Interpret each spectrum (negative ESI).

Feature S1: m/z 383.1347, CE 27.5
59.0138 ... 7 "C2H3O2-"; 164.0478 ... 100 "C9H8O3-•"; 165.0510 ... 5;
179.0713 ... 92 "C10H11O3-"; 180.0746 ... 5
ID: Likely formula C18H24O9 ([M-H]-, ion C18H23O9-). Estimated probability 0.97.

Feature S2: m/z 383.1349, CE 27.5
59.0138 ... 16 "C2H3O2-"; 68.9981 ... 33 "C3HO2-"; 71.0138 ... 10 "C3H3O2-";
73.0295 ... 5 "C3H5O2-"; 85.0295 ... 2; 89.0244 ... 14 "C3H5O3-";
99.0088 ... 100 "C4H3O3-"; 100.0122 ... 2; 101.0244 ... 4 "C4H5O3-";
113.0246 ... 5 "C5H5O3-"; 119.0351 ... 4 "C4H7O4-"
ID: Likely formula C18H24O9 ([M-H]-, ion C18H23O9-). Estimated probability 0.96.

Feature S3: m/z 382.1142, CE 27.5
59.0137 ... 100 "C2H3O2-"; 69.0344 ... 2; 71.0138 ... 39 "C3H3O2-";
72.9929 ... 3; 73.0294 ... 59 "C3H5O2-"; 83.0139 ... 15 "C4H3O2-";
85.0295 ... 5 "C4H5O2-"; 89.0243 ... 9 "C3H5O3-"; 95.0136 ... 2;
101.0244 ... 43 "C4H5O3-"; 113.0244 ... 14 "C5H5O3-"; 131.0347 ... 4;
143.0354 ... 2; 155.0345 ... 2; 161.0456 ... 7 "C6H9O5-"
ID: Likely formula C16H19NO7 ([M+HCOO]-, ion C17H20NO9-). Class: Organooxygen compounds. Estimated probability 0.90.
Structure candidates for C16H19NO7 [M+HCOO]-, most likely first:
- CC(=O)OCC1OC(OC(C#N)c2ccccc2)C(O)C(O)C1O, p=0.13
- not listed, p=0.87

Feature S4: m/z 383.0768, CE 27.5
107.0139 ... 2; 117.0344 ... 9 "C8H5O-"; 149.0241 ... 2;
151.0034 ... 2; 193.0139 ... 3 "C9H5O5-"; 239.0345 ... 3;
240.0424 ... 3; 253.0505 ... 3 "C15H9O4-"; 267.0292 ... 2;
268.0373 ... 66 "C15H8O5-•"; 269.0439 ... 15; 281.0453 ... 4 "C16H9O5-";
311.0557 ... 66 "C17H11O6- (C3H4O2 lost)"; 312.0592 ... 6; 383.0766 ... 100 "C20H15O8- precursor"
ID: Likely formula C20H16O8 ([M-H]-, ion C20H15O8-). Estimated probability 0.98.

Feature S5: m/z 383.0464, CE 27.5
57.0345 ... 22 "C3H5O-"; 59.0137 ... 18 "C2H3O2-"; 70.0950 ... 10;
70.0989 ... 9; 71.0138 ... 33 "C3H3O2-"; 73.0296 ... 8 "C3H5O2-";
75.0088 ... 6 "C2H3O3-"; 85.0294 ... 17 "C4H5O2-"; 87.0087 ... 39 "C3H3O3-";
89.0244 ... 8 "C3H5O3-"; 99.0088 ... 8 "C4H3O3-"; 101.0245 ... 12 "C4H5O3-";
119.0352 ... 7 "C4H7O4-"; 129.0194 ... 100 "C5H5O4-"; 147.0296 ... 12 "C5H7O5-";
173.0090 ... 6 "C6H5O6-"; 191.0197 ... 48 "C6H7O7-"; 191.0557 ... 17 "C7H11O6-"
ID: Composition C12H15O14-; not identified further. Estimated probability 0.94.

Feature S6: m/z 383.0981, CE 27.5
59.0138 ... 100 "C2H3O2-"; 69.9609 ... 2; 93.0345 ... 6 "C6H5O-";
137.0244 ... 11 "C7H5O3-"; 281.0664 ... 3
ID: Likely formula C17H20O10 ([M-H]-, ion C17H19O10-). Estimated probability 0.88.

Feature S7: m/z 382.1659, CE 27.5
59.0137 ... 4 "C2H3O2-"; 93.0345 ... 20 "C6H5O-"; 99.0087 ... 3;
137.0244 ... 32 "C7H5O3-"; 211.0398 ... 4 "C13H7O3-"; 239.0349 ... 5;
253.0504 ... 4 "C15H9O4-"; 254.0580 ... 7; 281.1055 ... 4;
309.1009 ... 16 "C18H15NO4-•"; 324.1232 ... 5; 337.0954 ... 35;
338.0986 ... 5; 352.1186 ... 51 "C20H18NO5- (C2H6 lost)"; 353.1226 ... 6;
367.1421 ... 80 "C21H21NO5-•"; 368.1454 ... 10; 382.1656 ... 100 "C22H24NO5- precursor"
ID: Likely formula C22H25NO5 ([M-H]-, ion C22H24NO5-). Estimated probability 0.99.

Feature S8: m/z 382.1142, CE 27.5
59.0138 ... 100 "C2H3O2-"; 71.0138 ... 35 "C3H3O2-"; 73.0294 ... 53 "C3H5O2-";
83.0139 ... 10 "C4H3O2-"; 85.0294 ... 3; 89.0246 ... 11 "C3H5O3-";
99.0082 ... 2; 101.0244 ... 34 "C4H5O3-"; 113.0243 ... 10 "C5H5O3-";
125.0242 ... 3; 131.0349 ... 4; 155.0351 ... 3;
161.0457 ... 3
ID: Likely formula C16H19NO7 ([M+HCOO]-, ion C17H20NO9-). Class: Organooxygen compounds. Estimated probability 0.90.
Structure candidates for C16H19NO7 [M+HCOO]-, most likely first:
- CC(=O)OCC1OC(OC(C#N)c2ccccc2)C(O)C(O)C1O, p=0.13
- not listed, p=0.87

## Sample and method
Source given for the study: Erythrina variegata
Acquired on: Q Exactive
Title: Reference metabolome of Erythrina variegata, several tissues, redundant spectra removed
